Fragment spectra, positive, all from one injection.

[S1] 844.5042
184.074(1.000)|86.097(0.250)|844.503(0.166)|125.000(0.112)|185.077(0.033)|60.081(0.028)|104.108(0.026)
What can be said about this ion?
Unknown. Elutes at 8.1 min.

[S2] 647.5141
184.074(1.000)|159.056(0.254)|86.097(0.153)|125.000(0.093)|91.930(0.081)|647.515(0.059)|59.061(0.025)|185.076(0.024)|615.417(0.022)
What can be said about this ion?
Fragments are those of a sphingomyelin. Mass fits SM 30:1;O2, C35H71N2O6P, as [M+H]+. Elutes at 8.1 min.
Annotated peaks: 647.515 = precursor | 159.056 = C9H7N2O+ | 86.097 = C5H12N+

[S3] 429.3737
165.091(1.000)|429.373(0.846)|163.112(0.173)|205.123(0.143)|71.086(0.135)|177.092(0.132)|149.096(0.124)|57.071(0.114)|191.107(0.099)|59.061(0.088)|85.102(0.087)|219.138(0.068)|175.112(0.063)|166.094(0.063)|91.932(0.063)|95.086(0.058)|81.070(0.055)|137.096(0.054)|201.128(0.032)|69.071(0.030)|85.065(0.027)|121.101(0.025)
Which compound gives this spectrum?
Composition C29H49O2+; not identified further. Class: Prenol lipids. Elutes at 8.1 min.
Candidates, with the chance of each: Cc1c(C)c2c(c(C)c1O)C=CC(C)(CCCC(C)CCCC(C)CCCC(C)C)O2 as [M+H]+ (12%) | Tocopherylquinone, CC1=C(C)C(=O)C(CCC(C)(O)CCCC(C)CCCC(C)CCCC(C)C)=C(C)C1=O as [M+H-H2O]+ (9%) | Cc1c(C)c2c(c(C)c1O)CCC(C)(CCCC(C)CCCC(C)CCCC(C)(C)O)O2 as [M+H-H2O]+ (4%) | 13-hydroxy-alpha-tocopherol, Cc1c(C)c2c(c(C)c1O)CCC(C)(CCCC(C)CCCC(C)CCCC(C)CO)O2 as [M+H-H2O]+ (3%) | none of these (72%)
Annotated peaks: 429.373 = precursor | 219.138 = C14H19O2+ | 205.123 = C13H17O2+ | 191.107 = C12H15O2+ | 177.092 = C11H13O2+ | 175.112 = C12H15O+ | 165.091 = C10H13O2+ | 163.112 = C11H15O+ | 149.096 = C10H13O+ | 137.096 = C9H13O+ | 95.086 = C7H11+ | 85.102 = C6H13+ | 81.070 = C6H9+ | 71.086 = C5H11+ | 57.071 = C4H9+

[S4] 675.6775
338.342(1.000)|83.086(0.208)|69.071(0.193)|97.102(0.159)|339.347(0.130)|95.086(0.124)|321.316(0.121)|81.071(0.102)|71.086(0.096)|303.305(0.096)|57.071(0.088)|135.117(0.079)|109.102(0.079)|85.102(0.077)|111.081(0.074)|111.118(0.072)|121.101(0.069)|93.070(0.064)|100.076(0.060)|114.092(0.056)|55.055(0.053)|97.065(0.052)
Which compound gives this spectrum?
Composition C44H87N2O2+; not identified further. Elutes at 8.2 min.
Annotated peaks: 338.342 = C22H44NO+ | 321.316 = C22H41O+ | 303.305 = C22H39+ | 135.117 = C10H15+ | 121.101 = C9H13+ | 114.092 = C6H12NO+ | 111.118 = C8H15+ | 111.081 = C7H11O+ | 109.102 = C8H13+ | 100.076 = C5H10NO+ | 97.102 = C7H13+ | 97.065 = C6H9O+ | 95.086 = C7H11+ | 93.070 = C7H9+ | 85.102 = C6H13+ | 83.086 = C6H11+ | 81.071 = C6H9+ | 71.086 = C5H11+ | 69.071 = C5H9+ | 57.071 = C4H9+ | 55.055 = C4H7+

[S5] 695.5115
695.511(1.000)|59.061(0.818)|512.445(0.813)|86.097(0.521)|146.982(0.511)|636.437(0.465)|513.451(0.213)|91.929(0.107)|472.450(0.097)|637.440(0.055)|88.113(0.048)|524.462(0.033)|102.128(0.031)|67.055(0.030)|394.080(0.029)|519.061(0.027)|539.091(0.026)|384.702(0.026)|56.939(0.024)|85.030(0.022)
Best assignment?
Likely formula C37H73N2O6P ([M+Na]+, ion C37H73N2NaO6P+). Class: Sphingolipids. Elutes at 8.4 min.
Annotated peaks: 695.511 = precursor | 636.437 = C34H64NNaO6P+ loss of C3H9N | 472.450 = C30H59NNaO+ | 88.113 = C5H14N+ | 86.097 = C5H12N+ | 59.061 = C2H7N2+

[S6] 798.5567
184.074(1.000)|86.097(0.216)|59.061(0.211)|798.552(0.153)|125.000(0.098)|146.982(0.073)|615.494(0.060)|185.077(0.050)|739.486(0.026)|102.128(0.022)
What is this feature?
Lipid PC 36:4;O (C44H80NO9P, [M+H]+); chains and positions are not fixed. Elutes at 8.5 min.
Annotated peaks: 615.494 = C39H68O3P+ | 125.000 = C2H6O4P+ | 86.097 = C5H12N+

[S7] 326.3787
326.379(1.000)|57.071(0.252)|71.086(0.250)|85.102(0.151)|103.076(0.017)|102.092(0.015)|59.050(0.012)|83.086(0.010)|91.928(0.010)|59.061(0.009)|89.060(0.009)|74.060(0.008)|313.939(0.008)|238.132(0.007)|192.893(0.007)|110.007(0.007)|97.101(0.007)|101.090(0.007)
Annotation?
Composition C22H48N+; not identified further. Class: Organonitrogen compounds. Elutes at 8.6 min.
Annotated peaks: 326.379 = precursor | 85.102 = C6H13+ | 71.086 = C5H11+ | 57.071 = C4H9+

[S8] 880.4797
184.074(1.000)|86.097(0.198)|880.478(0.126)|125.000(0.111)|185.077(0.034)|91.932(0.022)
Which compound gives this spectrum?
No confident match or formula. Elutes at 8.6 min.

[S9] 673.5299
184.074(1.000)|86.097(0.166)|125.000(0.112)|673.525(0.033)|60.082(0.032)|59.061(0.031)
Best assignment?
sphingomyelin; SM 32:2;O2; C37H73N2O6P; [M+H]+. Elutes at 8.6 min.
Annotated peaks: 673.525 = precursor | 125.000 = C2H6O4P+ | 86.097 = C5H12N+

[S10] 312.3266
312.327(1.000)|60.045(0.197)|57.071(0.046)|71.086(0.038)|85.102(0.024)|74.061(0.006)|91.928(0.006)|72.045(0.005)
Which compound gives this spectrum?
Likely formula C20H41NO ([M+H]+, ion C20H42NO+). Elutes at 8.7 min.
Candidates for C20H41NO [M+H]+, with the chance of each: N-octadecylacetamide, CCCCCCCCCCCCCCCCCCNC(C)=O (56%) | none of these (44%)
Annotated peaks: 312.327 = precursor | 85.102 = C6H13+ | 71.086 = C5H11+ | 60.045 = C2H6NO+ | 57.071 = C4H9+

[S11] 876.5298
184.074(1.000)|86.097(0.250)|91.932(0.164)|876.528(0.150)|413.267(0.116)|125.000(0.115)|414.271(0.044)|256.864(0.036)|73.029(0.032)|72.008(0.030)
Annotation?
Not annotated. Elutes at 8.7 min.

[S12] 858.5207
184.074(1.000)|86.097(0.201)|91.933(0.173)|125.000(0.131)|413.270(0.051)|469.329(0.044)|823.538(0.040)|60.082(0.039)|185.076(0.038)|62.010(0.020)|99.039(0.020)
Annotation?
No confident match or formula. Elutes at 8.7 min.

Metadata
Source: Homo sapiens
Acquired on: Q-Exactive
Preparation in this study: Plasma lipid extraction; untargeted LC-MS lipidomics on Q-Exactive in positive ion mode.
Clinical group: normal control
Method: positive mode LC-MS, Q-Exactive
Material: plasma
Data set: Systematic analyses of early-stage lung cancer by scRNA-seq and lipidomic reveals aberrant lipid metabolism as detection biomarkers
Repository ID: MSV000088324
